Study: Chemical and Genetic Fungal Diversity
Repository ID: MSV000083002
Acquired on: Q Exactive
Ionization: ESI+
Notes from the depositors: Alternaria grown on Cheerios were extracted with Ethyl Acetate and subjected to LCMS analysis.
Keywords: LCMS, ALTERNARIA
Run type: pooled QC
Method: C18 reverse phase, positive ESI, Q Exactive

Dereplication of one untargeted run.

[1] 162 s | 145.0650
71.0492 6
72.0808 1
81.0338 2
85.0285 3
86.0600 1
86.0965 1
91.0543 5 C7H7+
98.0602 3
98.0965 1
99.0441 20
100.0475 1
100.0757 4
100.1121 9
103.0543 2
105.0702 1
115.0543 18 C9H7+
116.0577 1
117.0699 60 C9H9+
118.0651 9
118.0734 5
121.9663 2
122.0193 8
127.0390 6
128.0500 1
128.0705 1
128.1073 1
131.0358 1
145.0649 100 precursor
ID: The ion is C10H9O+.

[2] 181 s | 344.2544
69.0699 3
72.0445 5 C3H6NO+
72.0809 5 C4H10N+
84.0808 3
86.0965 39 C5H12N+
95.0493 2
100.1122 10 C6H14N+
102.0914 3
109.1014 3
121.0652 2
123.1169 3
126.0915 10 C7H12NO+
128.1071 100 C7H14NO+
129.1105 3
130.0862 2
151.0732 3
153.0898 6
156.1020 78 C8H14NO2+
157.1056 4
165.0887 4
185.1650 8 C10H21N2O+
188.0737 3
189.1236 9 C8H17N2O3+
195.0995 5
199.1807 11 C11H23N2O+
213.1607 3
213.1961 2
227.1754 7 C12H23N2O2+
231.1704 4 C11H23N2O3+
241.1912 41 C13H25N2O2+
242.1947 4
245.0241 6
257.0246 10
297.0196 4
303.0833 4
315.0305 3
ID: Likely formula C17H33N3O4 ([M+H]+, ion C17H34N3O4+).

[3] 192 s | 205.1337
105.0698 88 C8H9+
106.0731 5
122.0963 100 C8H12N+
123.0997 5
164.1068 85 C10H14NO+
165.1102 6
ID: The ion is C12H17N2O+.

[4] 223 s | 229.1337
84.0444 2
105.0700 57 C8H9+
106.0733 3
125.0710 100 C6H9N2O+
126.0746 4
185.0461 1
229.1338 79 precursor
ID: Likely formula C14H16N2O ([M+H]+, ion C14H17N2O+).

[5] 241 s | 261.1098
81.0700 1 C6H9+
95.0855 1 C7H11+
105.0698 1 C8H9+
107.0854 1 C8H11+
120.0476 1
123.0806 1 C8H11O+
145.1010 1 C11H13+
149.0597 1 C9H9O2+
151.0750 1 C9H11O2+
159.0807 1 C11H11O+
165.0911 1 C10H13O2+
173.0959 1 C12H13O+
177.0910 2 C11H13O2+
179.0700 1 C10H11O3+
187.0753 1 C12H11O2+
191.0703 1 C11H11O3+
201.0913 1 C13H13O2+
201.1279 1
205.0862 2 C12H13O3+
215.0699 1
215.1440 1
216.0183 1
217.0867 4
217.1199 5 C12H18NaO2+
219.0662 1
220.0950 1
233.0809 2
243.0654 3
243.1382 2
261.1097 100 precursor
ID: Likely formula C13H18O4 ([M+Na]+, ion C13H18NaO4+). This ion alone may not settle the call.

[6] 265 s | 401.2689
81.0700 63 C6H9+
83.0492 36
93.0700 46 C7H9+
95.0856 76 C7H11+
105.0700 44 C8H9+
107.0856 63 C8H11+
109.1013 53 C8H13+
119.0856 44 C9H11+
121.1013 56 C9H13+
123.0807 22
123.1169 20 C9H15+
133.1013 46 C10H13+
135.1169 40 C10H15+
137.0962 21
145.1013 39 C11H13+
147.1170 40 C11H15+
149.1327 21 C11H17+
151.0753 23
157.1013 32 C12H13+
159.1170 42 C12H15+
161.1325 33 C12H17+
171.1168 28 C13H15+
173.1325 28 C13H17+
175.1119 20 C12H15O+
177.0912 20
187.1119 18 C13H15O+
199.1484 23 C15H19+
201.1641 25 C15H21+
211.1482 21 C16H19+
213.1639 80 C16H21+
235.0605 19
261.1463 32
365.2478 49 C25H33O2+
383.1827 37
383.2578 62 C25H35O3+
401.2689 100 precursor
ID: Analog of Bufalin (CC12CCC(O)CC1CCC1C2CCC2(C)C(c3ccc(=O)oc3)CCC12O); mass difference +14.0157, +CH2. Ion C25H37O4+, neutral C25H36O4. The scaffold is a hypothesis.

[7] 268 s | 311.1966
67.0544 2 C5H7+
69.0700 2 C5H9+
81.0700 4 C6H9+
83.0856 2 C6H11+
86.0965 38 C5H12N+
93.0700 2 C7H9+
95.0856 3 C7H11+
99.0805 2 C6H11O+
107.0857 2 C8H11+
109.1014 2 C8H13+
111.0806 2 C7H11O+
119.0857 2 C9H11+
121.1013 2 C9H13+
133.1013 2 C10H13+
138.1278 6 C9H16N+
147.1170 2 C11H15+
152.1069 2 C9H14NO+
156.1021 4 C8H14NO2+
170.0600 2 C11H8NO+
178.1225 2 C11H16NO+
198.1127 4 C10H16NO3+
206.1177 5 C12H16NO2+
220.1698 8 C14H22NO+
248.1648 2 C15H22NO2+
252.0114 2
254.1262 2
255.0770 2
256.0427 3
265.1913 40 C15H25N2O2+
266.1735 12
266.1943 2
275.2013 5
283.2018 5 C15H27N2O3+
293.2155 4
294.1699 2 C16H24NO4+
311.1969 100 precursor
ID: The ion is C16H27N2O4+.

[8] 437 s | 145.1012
62.9293 2
67.0544 1
71.0493 1
72.0808 1
85.0285 1
91.0543 5 C7H7+
98.0602 1
98.0966 1
99.0442 3
100.0393 1
100.0757 1
100.1121 3
103.0542 1 C8H7+
103.9556 1
105.0700 8 C8H9+
115.0543 1 C9H7+
116.0621 1
117.0699 19 C9H9+
118.0651 4
118.0733 1
121.9662 14
127.0393 1
129.0703 1 C10H9+
130.0779 7 C10H10+•
143.0855 3
145.1013 100 precursor
ID: The ion is C11H13+.

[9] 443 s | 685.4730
86.0964 33 C5H12N+
100.1121 6 C6H14N+
168.1019 3
168.1383 4
186.1132 3
186.1490 20 C10H20NO2+
187.1526 1
196.1333 100 C11H18NO2+
197.1368 7
200.1646 3
210.1490 14 C12H20NO2+
211.1521 1
214.1438 61 C11H20NO3+
215.1472 4
228.1595 6 C12H22NO3+
286.1652 2
314.1963 17 C16H28NO5+
315.1996 2
399.2845 1
413.2649 1
414.2482 2
427.2799 6 C22H39N2O6+
445.2913 1
513.3171 1
527.3328 8 C27H47N2O8+
528.3354 1
612.4196 1
640.4164 23 C33H58N3O9+
641.4194 5
685.4744 9 precursor
ID: The ion is C35H65N4O9+.

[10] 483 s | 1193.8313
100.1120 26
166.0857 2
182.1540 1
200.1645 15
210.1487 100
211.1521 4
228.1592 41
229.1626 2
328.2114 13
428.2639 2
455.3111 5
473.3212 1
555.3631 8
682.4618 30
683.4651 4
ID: Unassigned.

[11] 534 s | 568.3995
55.0546 3
56.0498 3
60.0446 3
67.0544 6 C5H7+
69.0700 5 C5H9+
79.0542 4
81.0700 9 C6H9+
82.0653 3
83.0856 4 C6H11+
91.0543 3
93.0700 5 C7H9+
94.0652 4 C6H8N+
95.0855 8 C7H11+
96.0808 2
97.1012 2
105.0700 3
107.0856 4
109.1012 4 C8H13+
119.0855 4
121.1012 4 C9H13+
133.1014 3
135.1169 3
149.1324 4 C11H17+
170.1540 7 C10H20NO+
250.2530 8 C17H32N+
262.2530 14 C18H32N+
280.2636 100 C18H34NO+
281.2671 10
287.0297 3
288.1593 2
415.1649 4
486.2145 3
520.3780 3
527.2426 4
550.3900 4
568.3961 38 precursor
ID: Best ion formula, uncertain: C35H54NO5+.

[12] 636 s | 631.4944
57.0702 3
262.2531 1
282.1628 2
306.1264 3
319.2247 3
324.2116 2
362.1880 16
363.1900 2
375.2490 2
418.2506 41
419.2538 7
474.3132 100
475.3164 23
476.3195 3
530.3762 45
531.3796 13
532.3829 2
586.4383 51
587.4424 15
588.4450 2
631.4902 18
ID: Unknown.

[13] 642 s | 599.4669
60.0447 7
67.0544 13 C5H7+
81.0699 13 C6H9+
95.0491 20 C6H7O+
95.0856 9 C7H11+
105.0701 7 C8H9+
107.0855 12 C8H11+
109.1012 100 C8H13+
119.0857 10 C9H11+
121.1012 6 C9H13+
123.0441 22 C7H7O2+
133.1013 10 C10H13+
145.1011 14 C11H13+
147.1169 17 C11H15+
155.0703 20 C8H11O3+
157.1012 5 C12H13+
159.1167 10 C12H15+
187.1482 21 C14H19+
189.1638 17 C14H21+
199.1480 7 C15H19+
201.1637 10 C15H21+
203.1064 6 C13H15O2+
235.1322 13 C14H19O3+
255.1380 8 C17H19O2+
261.1486 16 C16H21O3+
265.1957 5 C20H25+
282.2789 8
283.2058 10 C20H27O+
287.1644 12 C18H23O3+
293.1899 14 C21H25O+
311.2006 16 C21H27O2+
325.2160 16 C22H29O2+
343.2267 73 C22H31O3+
344.2293 10
582.5446 7
599.4586 22
ID: Best ion formula, uncertain: C38H63O5+.

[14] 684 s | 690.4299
52.0292 1
59.0496 3 C3H7O+
70.0499 2
81.0700 2 C6H9+
107.0083 2
109.1015 3 C8H13+
202.1485 2
218.1150 2 C11H17NNaO2+
336.1779 4
350.1940 15 C17H29NNaO5+
351.4352 2
379.2172 2 C27H27N2+
563.3296 4 C28H48N2NaO8+
690.4282 100 precursor
ID: Enniatin A1, CCC(C)C1C(=O)OC(C(C)C)C(=O)N(C)C(C(C)CC)C(=O)OC(C(C)C)C(=O)N(C)C(C(C)C)C(=O)OC(C(C)C)C(=O)N1C or a close isomer (C35H61N3O9, [M+Na]+).
Ranked candidates for C35H61N3O9 [M+Na]+: Enniatin A1, CCC(C)C1C(=O)OC(C(C)C)C(=O)N(C)C(C(C)CC)C(=O)OC(C(C)C)C(=O)N(C)C(C(C)C)C(=O)OC(C(C)C)C(=O)N1C (0.29); CCC(C)C1C(=O)OC(C(C)C)C(=O)N(C)C(CC(C)C)C(=O)OC(C(C)C)C(=O)N(C)C(C(C)C)C(=O)OC(C(C)C)C(=O)N1C (0.13); CCC(C)C1OC(=O)C(CC(C)C)N(C)C(=O)C(C(C)C)OC(=O)C(C(C)C)N(C)C(=O)C(C(C)C)OC(=O)C(C(C)C)N(C)C1=O (0.09); CCC(C)C1OC(=O)C(C(C)C)N(C)C(=O)C(C(C)C)OC(=O)C(C(C)C)N(C)C(=O)C(C(C)C)OC(=O)C(CC(C)C)N(C)C1=O (0.09); not listed (0.40)
